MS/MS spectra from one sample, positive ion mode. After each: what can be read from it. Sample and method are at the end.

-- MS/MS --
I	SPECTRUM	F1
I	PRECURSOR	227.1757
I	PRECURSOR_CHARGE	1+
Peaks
227.1755: 65% "C12H23N2O2+ precursor"
199.1802: 13% "C11H23N2O+"
189.0542: 3%
183.1579: 4%
182.1539: 33% "C11H20NO+"
154.1590: 15% "C10H20N+"
121.1013: 3%
114.0914: 14% "C6H12NO+"
111.0439: 3%
107.0489: 3%
98.0963: 3%
87.0997: 6%
86.0965: 100% "C5H12N+"
72.0446: 4%
ID: Ion formula C12H23N2O2+; adduct and structure open. Likely class: Carboxylic acids and derivatives. RT 3.0 min.

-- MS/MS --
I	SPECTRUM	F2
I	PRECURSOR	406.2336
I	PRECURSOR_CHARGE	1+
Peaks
241.1547: 23% "C12H21N2O3+"
214.1631: 13%
213.1598: 100% "C11H21N2O2+"
197.1286: 10% "C10H17N2O2+"
170.1369: 5%
169.1336: 43% "C9H17N2O+"
127.0866: 8% "C6H11N2O+"
126.1276: 8% "C8H16N+"
120.0810: 5% "C8H10N+"
112.1120: 25% "C7H14N+"
100.0755: 10% "C5H10NO+"
86.0965: 39% "C5H12N+"
84.0809: 9% "C5H10N+"
70.0654: 4% "C4H8N+"
ID: C21H32N3O5+; most likely C21H31N3O5 as [M+H]+. No structure assigned. RT 3.0 min.

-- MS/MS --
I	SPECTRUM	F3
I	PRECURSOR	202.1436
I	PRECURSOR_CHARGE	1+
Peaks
156.1384: 11% "C9H18NO+"
133.1055: 3%
132.1019: 36% "C6H14NO2+"
87.0998: 6%
86.0965: 100% "C5H12N+"
71.0495: 12% "C4H7O+"
69.0702: 3%
ID: C10H20NO3+; most likely C10H19NO3 as [M+H]+. No structure assigned. Likely class: Carboxylic acids and derivatives. RT 2.8 min.

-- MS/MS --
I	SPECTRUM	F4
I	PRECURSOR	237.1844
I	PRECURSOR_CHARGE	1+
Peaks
237.1846: 39% "C15H25O2+ precursor"
177.1639: 15% "C13H21+"
137.1324: 11% "C10H17+"
123.1168: 23% "C9H15+"
121.1011: 33%
109.1012: 53% "C8H13+"
107.0855: 13% "C8H11+"
97.1012: 13% "C7H13+"
95.0855: 100% "C7H11+"
84.0810: 9%
83.0857: 8% "C6H11+"
81.0701: 34% "C6H9+"
69.0702: 11% "C5H9+"
67.0546: 10% "C5H7+"
ID: Ion formula C15H25O2+; adduct and structure open. RT 2.9 min.

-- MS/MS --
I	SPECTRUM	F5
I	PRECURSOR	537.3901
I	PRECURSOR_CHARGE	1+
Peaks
537.3909: 69% "C30H53N2O6+ precursor"
520.3829: 6%
519.3795: 15% "C30H51N2O5+"
502.3727: 6%
501.3694: 15% "C30H49N2O4+"
337.2513: 6%
148.0037: 8%
147.1127: 37% "C6H15N2O2+"
130.0863: 51% "C6H12NO2+"
129.1022: 67% "C6H13N2O+"
86.0965: 8% "C5H12N+"
85.0842: 5%
84.0809: 100% "C5H10N+"
70.0654: 5% "C4H8N+"
ID: C30H53N2O6+; most likely C30H52N2O6 as [M+H]+. No structure assigned. Likely class: Steroids and steroid derivatives. RT 3.0 min.
Chance of each structure for C30H52N2O6 [M+H]+: 0.07 Lys-bMCA, CC(CCC(=O)NC(CCCCN)C(=O)O)C1CCC2C3C(O)C(O)C4CC(O)CCC4(C)C3CCC12C (in silico); 0.05 Lys-CA, CC(CCC(=O)NC(CCCCN)C(=O)O)C1CCC2C3C(O)CC4CC(O)CCC4(C)C3CC(O)C12C; 0.88 other

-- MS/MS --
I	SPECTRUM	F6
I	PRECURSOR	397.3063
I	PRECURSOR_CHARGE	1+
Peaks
397.3066: 62% "C22H41N2O4+ precursor"
380.2989: 27%
379.2956: 100% "C22H39N2O3+"
362.2852: 14%
361.2852: 55% "C22H37N2O2+"
344.2589: 32% "C22H34NO2+"
290.2122: 10%
151.0756: 11% "C9H11O2+"
123.1168: 10% "C9H15+"
86.0966: 10% "C5H12N+"
81.0700: 16% "C6H9+"
72.0811: 59% "C4H10N+"
70.0654: 13% "C4H8N+"
67.0546: 10% "C5H7+"
ID: C22H41N2O4+; most likely C22H40N2O4 as [M+H]+. No structure assigned. RT 3.0 min.

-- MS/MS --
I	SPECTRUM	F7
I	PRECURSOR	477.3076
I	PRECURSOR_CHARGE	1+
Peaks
477.3012: 9%
312.2265: 11% "C16H30N3O3+"
294.2147: 8%
265.1544: 43% "C14H21N2O3+"
213.1598: 65% "C11H21N2O2+"
185.1649: 60% "C10H21N2O+"
171.1495: 8% "C9H19N2O+"
166.0863: 21% "C9H12NO2+"
130.0862: 8% "C6H12NO2+"
120.0809: 14% "C8H10N+"
86.0965: 89% "C5H12N+"
84.0809: 13% "C5H10N+"
72.0811: 100% "C4H10N+"
70.0655: 15% "C4H8N+"
ID: C25H41N4O5+; most likely C25H40N4O5 as [M+H]+. No structure assigned. Likely class: Polypeptides. RT 2.9 min.
Chance of each structure for C25H40N4O5 [M+H]+: 0.19 CCC(C)C(N)C(=O)NC(C(=O)NC(C(=O)NC(Cc1ccccc1)C(=O)O)C(C)C)C(C)C (in silico); 0.03 CC(C)CC(N)C(=O)NC(C(=O)NC(C(=O)NC(Cc1ccccc1)C(=O)O)C(C)C)C(C)C (in silico); 0.78 other

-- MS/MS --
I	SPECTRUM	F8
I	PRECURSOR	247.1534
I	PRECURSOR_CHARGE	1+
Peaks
230.1468: 16%
229.1434: 100% "C12H21O4+"
194.0413: 11%
193.1222: 15% "C12H17O2+"
175.1118: 20% "C12H15O+"
165.1274: 36% "C11H17O+"
157.1013: 14% "C12H13+"
148.1202: 10%
147.1167: 79% "C11H15+"
124.0869: 13%
123.1167: 18% "C9H15+"
119.0855: 11% "C9H11+"
105.0699: 12% "C8H9+"
81.0700: 18% "C6H9+"
ID: C12H23O5+; most likely C12H22O5 as [M+H]+. No structure assigned. RT 2.9 min.
Chance of each structure for C12H22O5 [M+H]+: 0.30 3-hydroxydodecanedioic acid, O=C(O)CCCCCCCCC(O)CC(=O)O; 0.08 6-hydroxydodecanedioic acid, O=C(O)CCCCCC(O)CCCCC(=O)O; 0.05 5-hydroxydodecanedioic acid, O=C(O)CCCCCCC(O)CCCC(=O)O; 0.57 other

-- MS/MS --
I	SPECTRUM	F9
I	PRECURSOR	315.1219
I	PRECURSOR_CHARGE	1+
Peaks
315.1222: 9% "C18H19O5+ precursor"
297.1111: 24% "C18H17O4+"
296.0990: 7%
279.1011: 24% "C18H15O3+"
278.0890: 6%
165.0546: 10% "C9H9O3+"
161.0598: 6% "C10H9O2+"
150.0632: 8%
149.0598: 82% "C9H9O2+"
145.0648: 10% "C10H9O+"
134.0680: 9%
133.0648: 100% "C9H9O+"
123.0440: 25% "C7H7O2+"
107.0491: 46% "C7H7O+"
ID: Ion formula C18H19O5+; adduct and structure open. Likely class: Furanoid lignans. RT 3.0 min.

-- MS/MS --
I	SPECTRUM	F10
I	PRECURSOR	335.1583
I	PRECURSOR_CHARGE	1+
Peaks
304.1364: 10%
303.1331: 52% "C16H19N2O4+"
286.1261: 7%
285.1227: 33% "C16H17N2O3+"
259.1437: 5% "C15H19N2O2+"
258.1314: 18%
257.1282: 100% "C15H17N2O2+"
243.1127: 6% "C14H15N2O2+"
229.1336: 10% "C14H17N2O+"
214.1227: 2%
210.1123: 4%
81.0700: 2%
ID: C17H23N2O5+; most likely C17H22N2O5 as [M+H]+. No structure assigned. RT 3.0 min.

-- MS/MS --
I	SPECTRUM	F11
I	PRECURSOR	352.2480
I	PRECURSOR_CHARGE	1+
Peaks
352.2511: 86% "C20H34NO4+ precursor"
335.2377: 30%
334.2376: 72% "C20H32NO3+"
317.2332: 25%
316.2269: 100% "C20H30NO2+"
298.2162: 28% "C20H28NO+"
166.0866: 17% "C9H12NO2+"
123.1168: 15% "C9H15+"
121.1013: 17%
119.0856: 17% "C9H11+"
109.1012: 17% "C8H13+"
107.0855: 17% "C8H11+"
95.0856: 20% "C7H11+"
81.0700: 23% "C6H9+"
ID: Ion formula C20H34NO4+; adduct and structure open. RT 3.0 min.

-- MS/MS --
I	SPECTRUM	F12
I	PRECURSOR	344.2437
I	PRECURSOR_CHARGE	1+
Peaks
344.2435: 100% "C18H34NO5+ precursor"
327.0968: 26%
326.2310: 14% "C18H32NO4+"
308.2213: 33% "C18H30NO3+"
291.1924: 19%
290.2105: 19% "C18H28NO2+"
202.0838: 14%
125.0961: 13% "C8H13O+"
121.1012: 15%
107.0855: 15% "C8H11+"
95.0855: 17% "C7H11+"
93.0699: 14% "C7H9+"
86.0965: 13% "C5H12N+"
81.0700: 17% "C6H9+"
ID: Ion formula C18H34NO5+; adduct and structure open. RT 3.0 min.

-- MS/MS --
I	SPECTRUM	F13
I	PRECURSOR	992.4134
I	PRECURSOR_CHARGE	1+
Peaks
451.1964: 16%
342.1451: 29%
314.1491: 30%
270.1237: 18% "C15H16N3O2+"
205.0973: 19% "C11H13N2O2+"
188.0708: 41% "C11H10NO2+"
181.0968: 18% "C9H13N2O2+"
169.0761: 15% "C11H9N2+"
159.0918: 34% "C10H11N2+"
136.0757: 100% "C8H10NO+"
125.0707: 17% "C6H9N2O+"
86.0965: 16% "C5H12N+"
72.0811: 15% "C4H10N+"
70.0654: 96% "C4H8N+"
ID: Legumenin, CC(C)C1NC(=O)C2NC(=O)C(Cc3ccc(O)cc3)NC(=O)C3CCCN3C(=O)C3CC(Oc4ccc(cc4)CC(NC1=O)C(=O)NC(C(C)O)C(=O)NC(C(=O)O)Cc1cn2c2ccccc12)C(=O)N3 or a close isomer (C50H57N9O13, [M+H]+). RT 3.2 min.
Chance of each structure for C50H57N9O13 [M+H]+: 0.40 Legumenin, CC(C)C1NC(=O)C2NC(=O)C(Cc3ccc(O)cc3)NC(=O)C3CCCN3C(=O)C3CC(Oc4ccc(cc4)CC(NC1=O)C(=O)NC(C(C)O)C(=O)NC(C(=O)O)Cc1cn2c2ccccc12)C(=O)N3; 0.60 other

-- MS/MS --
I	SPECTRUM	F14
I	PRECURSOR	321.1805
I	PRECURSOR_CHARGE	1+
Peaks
321.1812: 9% "C17H25N2O4+ precursor"
303.1695: 28% "C17H23N2O3+"
275.1750: 35% "C16H23N2O2+"
196.0968: 29% "C10H14NO3+"
178.0862: 62% "C10H12NO2+"
169.1056: 11%
168.1019: 100% "C9H14NO2+"
151.0948: 8%
150.0914: 80% "C9H12NO+"
136.0756: 17% "C8H10NO+"
126.0913: 47% "C7H12NO+"
108.0807: 57% "C7H10N+"
83.0856: 19% "C6H11+"
55.0547: 10% "C4H7+"
ID: C17H25N2O4+; most likely C17H24N2O4 as [M+H]+. No structure assigned. RT 3.1 min.

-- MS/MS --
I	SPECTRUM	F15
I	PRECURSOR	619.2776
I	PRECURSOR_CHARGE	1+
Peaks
434.2069: 12% "C25H28N3O4+"
289.1539: 59% "C16H21N2O3+"
288.1404: 15%
287.1386: 90% "C16H19N2O3+"
148.0756: 93% "C9H10NO+"
140.0705: 100% "C7H10NO2+"
136.0759: 11% "C8H10NO+"
129.1020: 13% "C6H13N2O+"
122.0599: 21% "C7H8NO+"
120.0809: 20% "C8H10N+"
86.0965: 49% "C5H12N+"
84.0810: 18% "C5H10N+"
72.0811: 24% "C4H10N+"
70.0654: 33% "C4H8N+"
ID: C33H39N4O8+; most likely C33H38N4O8 as [M+H]+. No structure assigned. Likely class: Tetrapyrroles and derivatives. RT 3.0 min.
Chance of each structure for C33H38N4O8 [M+H]+: 0.19 C=CC1=C(C)C(Cc2[nH]c(C3c4[nH]c(CC5NC(=O)C(C)=C5CCO)c(C)c4C(=O)C3C(=O)O)c(CCC(=O)O)c2C)NC1=O (in silico); 0.81 other

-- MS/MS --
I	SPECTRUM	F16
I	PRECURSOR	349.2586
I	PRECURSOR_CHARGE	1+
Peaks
295.2260: 38% "C18H31O3+"
278.2190: 22%
277.2157: 100% "C18H29O2+"
224.0917: 36%
149.1324: 24% "C11H17+"
135.1167: 45% "C10H15+"
121.1011: 40%
107.0855: 27% "C8H11+"
95.0855: 31% "C7H11+"
93.0699: 29% "C7H9+"
83.0856: 27% "C6H11+"
81.0700: 38% "C6H9+"
69.0702: 20% "C5H9+"
67.0545: 22% "C5H7+"
ID: C18H37O6+; most likely C18H36O6 as [M+H]+. No structure assigned. Likely class: Fatty Acyls. RT 3.0 min.
Chance of each structure for C18H36O6 [M+H]+: 0.19 9,10,12,13-Tetrahydroxyoctadecanoic acid, CCCCCC(O)C(O)CC(O)C(O)CCCCCCCC(=O)O; 0.05 O=C(O)CCCCCCCC(O)CCC(O)C(O)CCCCCO (in silico); 0.76 other

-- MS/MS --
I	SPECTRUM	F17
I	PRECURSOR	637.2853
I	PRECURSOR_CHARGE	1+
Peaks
452.2190: 20%
287.1386: 41% "C16H19N2O3+"
166.0864: 29% "C9H12NO2+"
148.0756: 42% "C9H10NO+"
140.0706: 49% "C7H10NO2+"
136.0753: 18% "C8H10NO+"
129.1022: 26% "C6H13N2O+"
120.0808: 49% "C8H10N+"
116.0708: 20% "C5H10NO2+"
86.0966: 100% "C5H12N+"
84.0810: 38% "C5H10N+"
84.0447: 18% "C4H6NO+"
72.0811: 47% "C4H10N+"
70.0655: 77% "C4H8N+"
ID: C33H41N4O9+; most likely C33H40N4O9 as [M+H]+. No structure assigned. Likely class: Tetrapyrroles and derivatives. RT 2.8 min.

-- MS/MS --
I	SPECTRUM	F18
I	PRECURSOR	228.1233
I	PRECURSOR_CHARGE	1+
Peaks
185.0713: 3%
183.1213: 13%
182.1176: 100% "C10H16NO2+"
140.0707: 4%
126.0550: 15% "C6H8NO2+"
115.0584: 2%
114.0550: 37% "C5H8NO2+"
84.0810: 3%
69.0703: 6% "C5H9+"
ID: C11H18NO4+; most likely C11H17NO4 as [M+H]+. No structure assigned. Likely class: Carboxylic acids and derivatives. RT 2.8 min.
Chance of each structure for C11H17NO4 [M+H]+: 0.15 2-(2,6-dioxopiperidin-1-yl)-4-methylpentanoic acid, CC(C)CC(C(=O)O)N1C(=O)CCCC1=O; 0.14 2-(2,6-dioxopiperidin-1-yl)-3-methylpentanoic acid, CCC(C)C(C(=O)O)N1C(=O)CCCC1=O; 0.08 2-(2,6-dioxopiperidin-1-yl)hexanoic acid, CCCCC(C(=O)O)N1C(=O)CCCC1=O; 0.63 other

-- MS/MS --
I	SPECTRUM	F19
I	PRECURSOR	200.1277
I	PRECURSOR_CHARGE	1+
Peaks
200.1281: 36% "C10H18NO3+ precursor"
182.1177: 8% "C10H16NO2+"
158.0811: 4%
155.1261: 12%
154.1227: 100% "C9H16NO+"
128.9508: 5%
112.0757: 7% "C6H10NO+"
98.0602: 4% "C5H8NO+"
89.0598: 5% "C4H9O2+"
88.0759: 4%
84.0809: 27% "C5H10N+"
74.0967: 3%
71.0495: 49% "C4H7O+"
70.0655: 5% "C4H8N+"
ID: Ion formula C10H18NO3+; adduct and structure open. RT 2.9 min.
Chance of each structure for C10H17NO3 [M+H]+: 0.15 CC(C)CC1=NC(C)(C(C)O)OC1=O; 0.85 other

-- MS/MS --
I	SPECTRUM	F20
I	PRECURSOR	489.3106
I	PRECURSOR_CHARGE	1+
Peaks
263.1411: 18%
261.1594: 31% "C15H21N2O2+"
233.1649: 31% "C14H21N2O+"
199.1803: 17% "C11H23N2O+"
156.0770: 13% "C6H10N3O2+"
140.0682: 18% "C5H8N4O+•"
120.0808: 34% "C8H10N+"
116.0706: 31% "C5H10NO2+"
110.0714: 12% "C5H8N3+"
104.0528: 20%
89.0597: 18%
86.0965: 100% "C5H12N+"
84.0809: 12% "C5H10N+"
70.0654: 32% "C4H8N+"
ID: C26H41N4O5+; most likely C26H40N4O5 as [M+H]+. No structure assigned. RT 3.0 min.

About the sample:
Sample origin: Mus musculus
Acquired on: Q Exactive
Study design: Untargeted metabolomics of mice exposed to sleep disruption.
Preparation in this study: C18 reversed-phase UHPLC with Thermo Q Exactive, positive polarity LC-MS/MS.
Strain: C57BL/6N
Treatment: sleep disruption (group not specified)
Method: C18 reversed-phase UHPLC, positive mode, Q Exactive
Title: ONR MouseStudy
MassIVE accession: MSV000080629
